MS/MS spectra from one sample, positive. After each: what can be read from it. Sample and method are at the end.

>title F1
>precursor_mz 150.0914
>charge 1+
79.0549 ; intensité 11 [C6H7+ (loss of C3H5NO)] / 81.0341 ; intensité 100 [C5H5O+ (loss of C4H7N)] / 89.0078 ; intensité 10 / 91.0547 ; intensité 8 [C7H7+ (loss of C2H5NO)] / 93.0704 ; intensité 14 [C7H9+ (loss of C2H3NO)] /
95.0497 ; intensité 15 [C6H7O+ (loss of C3H5N)] / 96.0155 ; intensité 31 / 105.0207 ; intensité 47 / 106.0657 ; intensité 13 [C7H8N+ (loss of C2H4O)] / 107.0495 ; intensité 39 [C7H7O+ (loss of C2H5N)] /
107.0859 ; intensité 8 [C8H11+ (loss of HNCO)] / 107.9601 ; intensité 10 / 108.0447 ; intensité 9 [C6H6NO+ (loss of C3H6)] / 110.0604 ; intensité 39 [C6H8NO+ (loss of C3H4)] / 114.0259 ; intensité 9 /
121.0651 ; intensité 80 [C8H9O+ (loss of CH3N)] / 124.0757 ; intensité 11 [C7H10NO+ (loss of C2H2)] / 134.0602 ; intensité 38 [C8H8NO+ (loss of CH4)]
$$$$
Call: The ion is C9H12NO+. tR 136 s.

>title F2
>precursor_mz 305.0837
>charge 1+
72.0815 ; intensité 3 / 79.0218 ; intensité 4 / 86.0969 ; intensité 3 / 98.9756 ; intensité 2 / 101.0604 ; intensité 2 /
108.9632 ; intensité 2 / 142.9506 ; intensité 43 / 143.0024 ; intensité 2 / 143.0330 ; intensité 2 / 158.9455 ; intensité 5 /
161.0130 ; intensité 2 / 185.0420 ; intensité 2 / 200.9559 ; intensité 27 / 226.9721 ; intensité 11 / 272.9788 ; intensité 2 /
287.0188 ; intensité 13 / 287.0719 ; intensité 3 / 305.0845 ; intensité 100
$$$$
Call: Not annotated. tR 111 s.

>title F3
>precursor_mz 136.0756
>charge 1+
91.0547 ; intensité 100 [C7H7+ (loss of CH3NO)] / 107.0495 ; intensité 4 / 118.0654 ; intensité 7 [C8H8N+ (loss of H2O)] / 119.0494 ; intensité 40 [C8H7O+ (loss of NH3)] / 136.0758 ; intensité 36 [C8H10NO+ precursor]
$$$$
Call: The ion is C8H10NO+. tR 115 s.

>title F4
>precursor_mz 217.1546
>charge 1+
72.0814 ; intensité 100 [C4H10N+] / 73.0290 ; intensité 4 [C3H5O2+] / 74.0606 ; intensité 3 / 86.0605 ; intensité 91 [C4H8NO+] / 118.0864 ; intensité 4 /
128.0706 ; intensité 10 [C6H10NO2+ (loss of C4H11NO)] / 140.0705 ; intensité 9 [C7H10NO2+ (loss of C3H11NO)] / 145.0970 ; intensité 2 / 158.0811 ; intensité 40 [C7H12NO3+ (loss of C3H9N)] / 199.1076 ; intensité 3 /
217.1542 ; intensité 2 [C10H21N2O3+ precursor]
$$$$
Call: C10H21N2O3+; most likely C10H20N2O3 as [M+H]+. No structure assigned. Likely class: Carboxylic acids and derivatives. tR 139 s.

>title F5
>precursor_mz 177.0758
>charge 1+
71.0498 ; intensité 9 [C4H7O+] / 79.0219 ; intensité 5 / 81.0341 ; intensité 4 / 84.0451 ; intensité 7 / 85.0483 ; intensité 8 /
91.0548 ; intensité 4 / 95.0494 ; intensité 3 / 98.9757 ; intensité 4 / 99.0445 ; intensité 18 [C5H7O2+ (loss of C2H6O3)] / 103.0545 ; intensité 3 /
116.9858 ; intensité 4 / 117.0338 ; intensité 3 / 117.0549 ; intensité 100 [C5H9O3+ (loss of C2H4O2)] / 121.0649 ; intensité 4 / 131.0017 ; intensité 5 /
145.0284 ; intensité 3 / 149.0126 ; intensité 9 / 149.0594 ; intensité 5
$$$$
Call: C7H13O5+; most likely C7H12O5 as [M+H]+. No structure assigned. tR 119 s.
Candidates for C7H12O5 [M+H]+, with the chance of each: 0.07 Glyceryl diacetate, CC(=O)OCC(CO)OC(C)=O; 0.03 methyl 4-acetyloxy-3-hydroxybutanoate, COC(=O)CC(O)COC(C)=O; 0.90 not listed

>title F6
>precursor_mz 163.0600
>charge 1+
71.0498 ; intensité 6 [C4H7O+ (loss of C2H4O4)] / 79.0219 ; intensité 2 / 79.0547 ; intensité 2 / 81.0340 ; intensité 4 / 83.0497 ; intensité 3 /
84.9603 ; intensité 100 / 85.0291 ; intensité 14 [C4H5O2+ (loss of C2H6O3)] / 85.0481 ; intensité 2 / 97.0289 ; intensité 3 / 99.0445 ; intensité 26 [C5H7O2+ (loss of CH2O2 + H2O)] /
102.9707 ; intensité 17 / 105.0343 ; intensité 2 / 107.0857 ; intensité 3 / 117.0549 ; intensité 100 [C5H9O3+ (loss of CH2O2)] / 120.9810 ; intensité 8 /
130.0653 ; intensité 3 / 152.9893 ; intensité 2
$$$$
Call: The ion is C6H11O5+. tR 95 s.

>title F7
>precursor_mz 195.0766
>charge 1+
70.0658 ; intensité 14 [C4H8N+] / 125.0712 ; intensité 100 [C6H9N2O+ (loss of C3H2O2)] / 135.0441 ; intensité 3 / 136.0476 ; intensité 4 / 149.0599 ; intensité 4 /
153.0659 ; intensité 14 [C7H9N2O2+ (loss of C2H2O)] / 171.0763 ; intensité 2 / 177.0546 ; intensité 5 / 195.0769 ; intensité 30 [C9H11N2O3+ precursor]
$$$$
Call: The ion is C9H11N2O3+. tR 149 s.

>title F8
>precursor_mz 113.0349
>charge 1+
70.0294 ; intensité 38 [C3H4NO+ (loss of HNCO)] / 71.0497 ; intensité 1 / 95.0133 ; intensité 5 / 95.0244 ; intensité 4 [C4H3N2O+ (loss of H2O)] / 95.0496 ; intensité 1 /
96.0084 ; intensité 32 [C4H2NO2+ (loss of NH3)] / 113.0348 ; intensité 100 [C4H5N2O2+ precursor]
$$$$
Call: The ion is C4H5N2O2+. tR 141 s.

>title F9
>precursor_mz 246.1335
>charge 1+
70.0658 ; intensité 19 [C4H8N+] / 72.0814 ; intensité 8 [C4H10N+] / 86.0970 ; intensité 32 [C5H12N+] / 87.0320 ; intensité 22 / 98.0970 ; intensité 10 [C6H12N+] /
99.0445 ; intensité 10 [C5H7O2+] / 108.0447 ; intensité 10 [C6H6NO+] / 126.0551 ; intensité 11 [C6H8NO2+] / 131.0578 ; intensité 22 / 131.0901 ; intensité 8 /
144.0656 ; intensité 9 [C6H10NO3+] / 164.1073 ; intensité 8 [C10H14NO+ (loss of CH6O4)] / 182.0619 ; intensité 10 / 182.1177 ; intensité 32 [C10H16NO2+ (loss of CH2O2 + H2O)] / 200.1282 ; intensité 100 [C10H18NO3+ (loss of CH2O2)] /
218.1385 ; intensité 14 [C10H20NO4+ (loss of CO)] / 228.1231 ; intensité 59 [C11H18NO4+ (loss of H2O)] / 246.1335 ; intensité 39 [C11H20NO5+ precursor]
$$$$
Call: The ion is C11H20NO5+. tR 147 s.

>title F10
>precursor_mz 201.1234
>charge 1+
70.0658 ; intensité 11 [C4H8N+] / 72.0814 ; intensité 72 [C4H10N+] / 84.0449 ; intensité 20 [C4H6NO+] / 98.0605 ; intensité 3 / 130.0500 ; intensité 4 [C5H8NO3+ (loss of C4H9N)] /
130.0864 ; intensité 32 [C6H12NO2+ (loss of C3H5NO)] / 155.1178 ; intensité 9 [C8H15N2O+ (loss of CH2O2)] / 156.1019 ; intensité 5 [C8H14NO2+ (loss of CH3NO)] / 184.0968 ; intensité 100 [C9H14NO3+ (loss of NH3)] / 201.1233 ; intensité 13 [C9H17N2O3+ precursor]
$$$$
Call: C9H17N2O3+; most likely C9H16N2O3 as [M+H]+. No structure assigned. tR 146 s.
Candidates for C9H16N2O3 [M+H]+, with the chance of each: 0.19 2-amino-5-oxo-5-pyrrolidin-1-ylpentanoic acid, NC(CCC(=O)N1CCCC1)C(=O)O (in silico); 0.81 not listed

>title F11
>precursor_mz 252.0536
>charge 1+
89.0061 ; intensité 22 [C3H5OS+] / 102.9852 ; intensité 90 [C3H3O2S+] / 113.0236 ; intensité 20 [C5H5O3+] / 114.0011 ; intensité 18 [C4H4NOS+] / 117.0007 ; intensité 54 [C4H5O2S+] /
132.0114 ; intensité 15 [C4H6NO2S+] / 135.0111 ; intensité 100 [C4H7O3S+] / 138.0008 ; intensité 10 [C6H4NOS+] / 144.9955 ; intensité 13 [C5H5O3S+] / 156.0113 ; intensité 26 [C6H6NO2S+ (loss of C2H8O4)] /
163.0059 ; intensité 80 [C5H7O4S+ (loss of C3H7NO2)] / 174.0220 ; intensité 20 [C6H8NO3S+ (loss of C2H6O3)] / 181.0165 ; intensité 8 [C5H9O5S+ (loss of C3H5NO)] / 184.0063 ; intensité 37 [C7H6NO3S+ (loss of CH8O3)] / 202.0168 ; intensité 45 [C7H8NO4S+ (loss of CH6O2)] /
206.0481 ; intensité 23 [C7H12NO4S+ (loss of CH2O2)] / 235.0270 ; intensité 62 [C8H11O6S+ (loss of NH3)] / 252.0535 ; intensité 33 [C8H14NO6S+ precursor]
$$$$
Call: C8H14NO6S+; most likely C8H13NO6S as [M+H]+. No structure assigned. Likely class: Carboxylic acids and derivatives. tR 123 s.
Candidates for C8H13NO6S [M+H]+, with the chance of each: 0.11 COC(=O)CC(SCC(N)C(=O)O)C(=O)O; 0.09 COC(=O)C(CC(=O)O)SCC(N)C(=O)O; 0.80 not listed

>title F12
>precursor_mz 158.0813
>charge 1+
70.0294 ; intensité 13 [C3H4NO+ (loss of C4H8O2)] / 70.0658 ; intensité 15 [C4H8N+ (loss of C3H4O3)] / 73.0291 ; intensité 11 [C3H5O2+ (loss of C4H7NO)] / 84.0450 ; intensité 21 [C4H6NO+ (loss of C3H6O2)] / 86.0606 ; intensité 75 [C4H8NO+ (loss of C3H4O2)] /
88.0399 ; intensité 100 [C3H6NO2+ (loss of C4H6O)] / 94.0656 ; intensité 10 [C6H8N+ (loss of CH2O2 + H2O)] / 98.0605 ; intensité 37 [C5H8NO+ (loss of C2H4O2)] / 99.0082 ; intensité 18 [C4H3O3+ (loss of C3H9N)] / 107.0003 ; intensité 10 /
112.0400 ; intensité 12 [C5H6NO2+ (loss of C2H6O)] / 112.0760 ; intensité 31 [C6H10NO+ (loss of CH2O2)] / 112.1123 ; intensité 12 / 116.0055 ; intensité 18 / 116.0708 ; intensité 18 [C5H10NO2+ (loss of C2H2O)] /
122.0602 ; intensité 21 [C7H8NO+ (loss of 2 H2O)] / 140.0706 ; intensité 51 [C7H10NO2+ (loss of H2O)] / 158.0812 ; intensité 55 [C7H12NO3+ precursor]
$$$$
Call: The ion is C7H12NO3+. tR 120 s.

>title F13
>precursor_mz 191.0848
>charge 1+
71.0135 ; intensité 8 [C3H3O2+] / 72.0451 ; intensité 29 [C3H6NO+] / 78.0378 ; intensité 15 [C2H8NS+] / 79.0218 ; intensité 6 [C2H7OS+] / 86.0606 ; intensité 6 [C4H8NO+] /
99.0082 ; intensité 7 / 102.0376 ; intensité 25 [C4H8NS+ (loss of C3H7NO2)] / 103.0216 ; intensité 81 [C4H7OS+ (loss of C3H8N2O)] / 114.0378 ; intensité 20 [C5H8NS+ (loss of C2H7NO2)] / 114.0552 ; intensité 100 [C5H8NO2+ (loss of C2H7NS)] /
120.0481 ; intensité 54 [C4H10NOS+ (loss of C3H5NO)] / 131.0638 ; intensité 14 [C5H11N2S+ (loss of C2H4O2)] / 132.0479 ; intensité 21 [C5H10NOS+ (loss of C2H5NO)] / 146.9459 ; intensité 7 / 149.0743 ; intensité 39 [C5H13N2OS+ (loss of C2H2O)] /
173.0122 ; intensité 9 / 174.0585 ; intensité 11 [C7H12NO2S+ (loss of NH3)] / 191.0845 ; intensité 27 [C7H15N2O2S+ precursor]
$$$$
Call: C7H15N2O2S+; most likely C7H14N2O2S as [M+H]+. No structure assigned. Likely class: Carboxylic acids and derivatives. tR 122 s.
Candidates for C7H14N2O2S [M+H]+, with the chance of each: 0.38 S-[2-(3-aminopropanoylamino)ethyl] ethanethioate, CC(=O)SCCNC(=O)CCN; 0.04 CC(=O)NCCC(=O)SCCN (in silico); 0.58 not listed

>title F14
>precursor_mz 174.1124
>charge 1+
82.0293 ; intensité 15 [C4H4NO+ (loss of C4H12O2)] / 84.0450 ; intensité 24 [C4H6NO+ (loss of C4H10O2)] / 85.0288 ; intensité 12 [C4H5O2+ (loss of C4H11NO)] / 86.0606 ; intensité 47 [C4H8NO+ (loss of C4H8O2)] / 86.0970 ; intensité 35 [C5H12N+ (loss of C3H4O3)] /
99.0446 ; intensité 68 [C5H7O2+ (loss of C3H9NO)] / 100.0762 ; intensité 100 [C5H10NO+ (loss of C3H6O2)] / 100.1128 ; intensité 13 [C6H14N+ (loss of C2H2O3)] / 102.0554 ; intensité 13 [C4H8NO2+ (loss of C4H8O)] / 114.0553 ; intensité 55 [C5H8NO2+ (loss of C3H8O)] /
117.9599 ; intensité 33 / 128.0709 ; intensité 30 [C6H10NO2+ (loss of C2H6O)] / 128.1072 ; intensité 86 [C7H14NO+ (loss of CH2O2)] / 132.0658 ; intensité 14 [C5H10NO3+ (loss of C3H6)] / 146.0601 ; intensité 30 /
156.0113 ; intensité 31 / 156.0656 ; intensité 15 / 174.1129 ; intensité 33 [C8H16NO3+ precursor]
$$$$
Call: C8H16NO3+; most likely C8H15NO3 as [M+H]+. No structure assigned. tR 151 s.

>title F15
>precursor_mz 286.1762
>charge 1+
70.0659 ; intensité 100 [C4H8N+] / 72.0815 ; intensité 19 [C4H10N+] / 98.9758 ; intensité 3 / 110.0605 ; intensité 7 [C6H8NO+] / 169.1337 ; intensité 24 [C9H17N2O+] /
187.1079 ; intensité 78 [C8H15N2O3+ (loss of C5H9NO)] / 197.1286 ; intensité 15 [C10H17N2O2+ (loss of C3H7NO2)] / 286.1760 ; intensité 9 [C13H24N3O4+ precursor]
$$$$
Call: C13H24N3O4+; most likely C13H23N3O4 as [M+H]+. No structure assigned. tR 132 s.
Candidates for C13H23N3O4 [M+H]+, with the chance of each: 0.46 Val-Pro-Ala, CC(NC(=O)C1CCCN1C(=O)C(N)C(C)C)C(=O)O; 0.54 not listed

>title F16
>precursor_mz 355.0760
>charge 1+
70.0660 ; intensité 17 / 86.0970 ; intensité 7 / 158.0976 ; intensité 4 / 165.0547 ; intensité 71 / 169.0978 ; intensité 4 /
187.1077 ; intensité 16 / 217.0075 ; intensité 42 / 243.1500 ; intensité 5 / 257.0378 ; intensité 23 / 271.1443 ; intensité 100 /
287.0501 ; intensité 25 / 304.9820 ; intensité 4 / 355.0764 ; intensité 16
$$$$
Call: No confident match or formula. tR 121 s.

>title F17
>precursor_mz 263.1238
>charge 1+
70.0658 ; intensité 100 [C4H8N+] / 82.0657 ; intensité 5 [C5H8N+] / 86.0606 ; intensité 69 [C4H8NO+] / 88.0398 ; intensité 7 [C3H6NO2+] / 98.0605 ; intensité 19 [C5H8NO+] /
111.0556 ; intensité 9 [C5H7N2O+] / 112.0760 ; intensité 47 [C6H10NO+] / 114.0552 ; intensité 19 [C5H8NO2+] / 116.0708 ; intensité 15 [C5H10NO2+] / 128.0707 ; intensité 42 [C6H10NO2+] /
139.0502 ; intensité 7 [C6H7N2O2+] / 158.0812 ; intensité 19 [C7H12NO3+] / 181.0607 ; intensité 16 [C8H9N2O3+ (loss of C2H10O3)] / 199.0713 ; intensité 13 [C8H11N2O4+ (loss of C2H8O2)] / 203.1025 ; intensité 7 [C8H15N2O4+ (loss of C2H4O2)] /
217.1182 ; intensité 14 [C9H17N2O4+ (loss of CH2O2)] / 245.1132 ; intensité 6 [C10H17N2O5+ (loss of H2O)] / 263.1239 ; intensité 27 [C10H19N2O6+ precursor]
$$$$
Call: C10H19N2O6+; most likely C10H18N2O6 as [M+H]+. No structure assigned. tR 112 s.

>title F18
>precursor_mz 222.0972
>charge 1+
82.0658 ; intensité 27 [C5H8N+] / 86.0606 ; intensité 27 [C4H8NO+] / 87.0446 ; intensité 22 [C4H7O2+] / 88.0399 ; intensité 13 [C3H6NO2+] / 90.0555 ; intensité 100 [C3H8NO2+] /
98.0605 ; intensité 46 [C5H8NO+] / 105.0703 ; intensité 9 / 116.0709 ; intensité 97 [C5H10NO2+] / 126.0551 ; intensité 26 [C6H8NO2+ (loss of C2H8O4)] / 128.0708 ; intensité 9 [C6H10NO2+ (loss of C2H6O4)] /
140.0707 ; intensité 11 [C7H10NO2+ (loss of CH6O4)] / 144.0656 ; intensité 79 [C6H10NO3+ (loss of C2H6O3)] / 158.0813 ; intensité 18 [C7H12NO3+ (loss of CH2O2 + H2O)] / 162.0761 ; intensité 78 [C6H12NO4+ (loss of C2H4O2)] / 176.0918 ; intensité 75 [C7H14NO4+ (loss of CH2O2)] /
186.0762 ; intensité 24 [C8H12NO4+ (loss of 2 H2O)] / 204.0867 ; intensité 41 [C8H14NO5+ (loss of H2O)] / 222.0971 ; intensité 88 [C8H16NO6+ precursor]
$$$$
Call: C8H16NO6+; most likely C8H15NO6 as [M+H]+. No structure assigned. tR 93 s.

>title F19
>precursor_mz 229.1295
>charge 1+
70.0658 ; intensité 67 [C4H8N+] / 82.0657 ; intensité 8 [C5H8N+] / 84.0813 ; intensité 30 [C5H10N+] / 100.0760 ; intensité 22 [C5H10NO+] / 112.0871 ; intensité 18 [C5H10N3+] /
113.0711 ; intensité 4 [C5H9N2O+] / 114.0551 ; intensité 5 [C5H8NO2+] / 127.0866 ; intensité 12 [C6H11N2O+] / 128.0706 ; intensité 45 [C6H10NO2+] / 143.1289 ; intensité 3 [C6H15N4+ (loss of C3H2O3)] /
158.0923 ; intensité 12 [C6H12N3O2+ (loss of C3H5NO)] / 169.0970 ; intensité 8 [C8H13N2O2+ (loss of CH4N2O)] / 170.0807 ; intensité 21 [C8H12NO3+ (loss of CH5N3)] / 170.0926 ; intensité 15 [C7H12N3O2+ (loss of C2H5NO)] / 184.1080 ; intensité 8 [C8H14N3O2+ (loss of CH3NO)] /
211.1189 ; intensité 4 [C9H15N4O2+ (loss of H2O)] / 212.1028 ; intensité 54 [C9H14N3O3+ (loss of NH3)] / 229.1293 ; intensité 100 [C9H17N4O3+ precursor]
$$$$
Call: C9H17N4O3+; most likely C9H16N4O3 as [M+H]+. No structure assigned. tR 104 s.

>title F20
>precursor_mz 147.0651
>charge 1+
71.0499 ; intensité 3 / 73.0290 ; intensité 3 / 79.0218 ; intensité 4 / 83.0497 ; intensité 3 / 85.0289 ; intensité 4 /
86.0605 ; intensité 3 / 87.0446 ; intensité 30 [C4H7O2+ (loss of C2H4O2)] / 91.0548 ; intensité 26 / 97.0289 ; intensité 11 [C5H5O2+ (loss of CH6O2)] / 101.0602 ; intensité 100 [C5H9O2+ (loss of CH2O2)] /
102.0554 ; intensité 3 / 103.0546 ; intensité 5 / 107.9978 ; intensité 3 / 115.0393 ; intensité 7 [C5H7O3+ (loss of CH4O)] / 119.0494 ; intensité 64 /
119.0856 ; intensité 3 / 129.0551 ; intensité 3 / 147.0653 ; intensité 23 [C6H11O4+ precursor]
$$$$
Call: C6H11O4+; most likely C6H10O4 as [M+H]+. No structure assigned. tR 110 s.

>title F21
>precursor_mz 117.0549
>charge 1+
71.0134 ; intensité 9 [C3H3O2+ (loss of C2H6O)] / 71.0498 ; intensité 100 [C4H7O+ (loss of CH2O2)] / 73.0290 ; intensité 4 / 81.0341 ; intensité 24 [C5H5O+ (loss of 2 H2O)] / 85.0290 ; intensité 21 [C4H5O2+ (loss of CH4O)] /
86.0041 ; intensité 3 / 87.0020 ; intensité 2 / 87.0445 ; intensité 2 / 89.0240 ; intensité 6 [C3H5O3+ (loss of C2H4)] / 99.0445 ; intensité 67 [C5H7O2+ (loss of H2O)] /
117.0549 ; intensité 87 [C5H9O3+ precursor]
$$$$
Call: The ion is C5H9O3+. tR 115 s.

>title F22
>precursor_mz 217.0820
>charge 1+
71.0499 ; intensité 31 [C4H7O+] / 72.0815 ; intensité 53 [C4H10N+] / 73.0849 ; intensité 29 / 84.0451 ; intensité 50 [C4H6NO+] / 85.0484 ; intensité 40 /
86.0607 ; intensité 26 [C4H8NO+] / 86.0972 ; intensité 17 [C5H12N+] / 88.0399 ; intensité 29 [C3H6NO2+] / 99.0446 ; intensité 23 [C5H7O2+] / 106.0503 ; intensité 61 [C3H8NO3+] /
107.0537 ; intensité 36 / 113.0601 ; intensité 26 [C6H9O2+] / 117.9598 ; intensité 26 / 130.0500 ; intensité 22 [C5H8NO3+ (loss of C3H5NO2)] / 159.0653 ; intensité 100 [C7H11O4+ (loss of CH2N2O)] /
172.1333 ; intensité 44 / 182.0450 ; intensité 37 [C8H8NO4+ (loss of H2O + NH3)] / 200.1285 ; intensité 28
$$$$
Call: The ion is C8H13N2O5+. tR 149 s.

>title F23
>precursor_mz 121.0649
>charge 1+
77.0392 ; intensité 3 [C6H5+ (loss of C2H4O)] / 79.0219 ; intensité 2 / 79.0550 ; intensité 1 / 91.0548 ; intensité 51 [C7H7+ (loss of CH2O)] / 93.0453 ; intensité 2 /
93.0704 ; intensité 60 [C7H9+ (loss of CO)] / 95.0497 ; intensité 34 [C6H7O+ (loss of C2H2)] / 103.0547 ; intensité 58 [C8H7+ (loss of H2O)] / 105.0451 ; intensité 2 / 121.0651 ; intensité 100 [C8H9O+ precursor]
$$$$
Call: The ion is C8H9O+. tR 113 s.

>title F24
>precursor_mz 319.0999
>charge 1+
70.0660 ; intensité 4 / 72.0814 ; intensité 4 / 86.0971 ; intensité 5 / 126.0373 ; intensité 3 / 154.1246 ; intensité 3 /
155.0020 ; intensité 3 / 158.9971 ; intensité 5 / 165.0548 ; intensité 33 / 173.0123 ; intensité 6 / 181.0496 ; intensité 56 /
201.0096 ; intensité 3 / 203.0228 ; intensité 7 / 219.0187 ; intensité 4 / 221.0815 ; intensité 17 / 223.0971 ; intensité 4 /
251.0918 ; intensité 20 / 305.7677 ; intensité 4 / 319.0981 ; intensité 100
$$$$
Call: Not annotated. tR 123 s.

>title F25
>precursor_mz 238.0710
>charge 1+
70.0658 ; intensité 5 [C4H8N+] / 72.0450 ; intensité 5 [C3H6NO+] / 90.9482 ; intensité 5 / 96.0449 ; intensité 6 [C5H6NO+] / 106.0655 ; intensité 6 [C7H8N+] /
112.0395 ; intensité 5 [C5H6NO2+] / 114.0553 ; intensité 12 [C5H8NO2+] / 115.0393 ; intensité 100 [C5H7O3+] / 121.0651 ; intensité 10 [C8H9O+] / 124.0395 ; intensité 20 [C6H6NO2+] /
132.0657 ; intensité 14 / 142.0500 ; intensité 11 [C6H8NO3+ (loss of C5H4O2)] / 150.0760 ; intensité 5 / 160.0607 ; intensité 5 / 164.0702 ; intensité 7 [C9H10NO2+ (loss of C2H2O3)] /
178.0709 ; intensité 6 / 196.0813 ; intensité 13 / 238.0707 ; intensité 43 [C11H12NO5+ precursor]
$$$$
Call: C11H12NO5+; most likely C11H11NO5 as [M+H]+. No structure assigned. tR 103 s.

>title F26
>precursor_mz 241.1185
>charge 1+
70.0658 ; intensité 80 [C4H8N+] / 72.0815 ; intensité 35 [C4H10N+] / 84.0451 ; intensité 58 [C4H6NO+] / 84.0814 ; intensité 36 [C5H10N+] / 86.0971 ; intensité 55 [C5H12N+] /
98.0605 ; intensité 60 [C5H8NO+] / 98.0969 ; intensité 38 [C6H12N+] / 114.0918 ; intensité 25 [C6H12NO+] / 120.0811 ; intensité 31 [C8H10N+] / 128.0710 ; intensité 27 [C6H10NO2+] /
132.1017 ; intensité 21 [C6H14NO2+] / 140.0165 ; intensité 33 / 144.1019 ; intensité 27 [C7H14NO2+ (loss of C4H3NO2)] / 155.1175 ; intensité 33 [C8H15N2O+ (loss of C3H2O3)] / 169.1335 ; intensité 38 [C9H17N2O+ (loss of C2O3)] /
172.0064 ; intensité 31 / 183.0228 ; intensité 20 / 197.1286 ; intensité 100 [C10H17N2O2+ (loss of CO2)]
$$$$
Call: The ion is C11H17N2O4+. This ion alone may not settle the call. tR 149 s.

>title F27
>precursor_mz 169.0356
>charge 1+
70.0407 ; intensité 5 / 70.0658 ; intensité 6 / 85.0654 ; intensité 1 / 96.0198 ; intensité 3 [C3H2N3O+ (loss of C2H3NO2)] / 98.0353 ; intensité 8 [C3H4N3O+ (loss of C2HNO2)] /
98.0605 ; intensité 2 / 99.0194 ; intensité 2 / 99.0557 ; intensité 9 / 111.0443 ; intensité 4 / 124.0143 ; intensité 2 [C4H2N3O2+ (loss of CH3NO)] /
126.0299 ; intensité 28 [C4H4N3O2+ (loss of HNCO)] / 127.0503 ; intensité 1 / 141.0407 ; intensité 51 [C4H5N4O2+ (loss of CO)] / 144.0403 ; intensité 2 / 151.0866 ; intensité 1 /
152.0090 ; intensité 14 / 169.0356 ; intensité 100 [C5H5N4O3+ precursor]
$$$$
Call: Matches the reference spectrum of Uric acid. Formula C5H4N4O3, ion [M+H]+, structure O=c1[nH]c2[nH]c(=O)[nH]c(=O)c2[nH]1. tR 114 s.

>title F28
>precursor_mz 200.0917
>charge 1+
70.0658 ; intensité 8 [C4H8N+] / 79.0548 ; intensité 8 [C6H7+] / 88.0762 ; intensité 4 [C4H10NO+] / 94.0655 ; intensité 3 / 98.0604 ; intensité 78 [C5H8NO+] /
105.0337 ; intensité 3 / 107.0495 ; intensité 3 / 109.0651 ; intensité 2 / 114.0664 ; intensité 3 / 122.0602 ; intensité 18 [C7H8NO+ (loss of C2H6O3)] /
133.0284 ; intensité 2 / 137.0598 ; intensité 2 / 140.0701 ; intensité 2 / 150.0549 ; intensité 11 [C8H8NO2+ (loss of CH6O2)] / 154.0974 ; intensité 2 /
182.0810 ; intensité 100 [C9H12NO3+ (loss of H2O)] / 200.0911 ; intensité 38 [C9H14NO4+ precursor]
$$$$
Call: The ion is C9H14NO4+. tR 104 s.

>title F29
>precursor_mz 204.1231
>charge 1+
70.0658 ; intensité 16 [C4H8N+] / 71.0499 ; intensité 100 [C4H7O+] / 79.0218 ; intensité 21 / 84.0449 ; intensité 12 [C4H6NO+] / 86.0608 ; intensité 12 [C4H8NO+] /
90.0555 ; intensité 88 [C3H8NO2+] / 97.0287 ; intensité 11 [C5H5O2+] / 99.0446 ; intensité 20 [C5H7O2+] / 100.0761 ; intensité 40 [C5H10NO+] / 101.0489 ; intensité 9 /
128.0708 ; intensité 64 [C6H10NO2+ (loss of C3H8O2)] / 129.0551 ; intensité 9 [C6H9O3+ (loss of C3H9NO)] / 142.0862 ; intensité 18 [C7H12NO2+ (loss of C2H6O2)] / 146.0614 ; intensité 17 / 146.0813 ; intensité 66 [C6H12NO3+ (loss of C3H6O)] /
160.0970 ; intensité 33 [C7H14NO3+ (loss of C2H4O)] / 188.0914 ; intensité 18 [C8H14NO4+ (loss of CH4)] / 188.1066 ; intensité 17
$$$$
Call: The ion is C9H18NO4+. tR 96 s.

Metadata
Source given for the study: Streptomyces
Mass spectrometer: Q Exactive
Study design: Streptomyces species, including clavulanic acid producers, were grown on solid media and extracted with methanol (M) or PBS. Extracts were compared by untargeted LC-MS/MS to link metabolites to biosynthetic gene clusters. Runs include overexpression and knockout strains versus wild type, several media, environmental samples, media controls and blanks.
Sample metadata: extract: methanol; genotype: wild type
Study: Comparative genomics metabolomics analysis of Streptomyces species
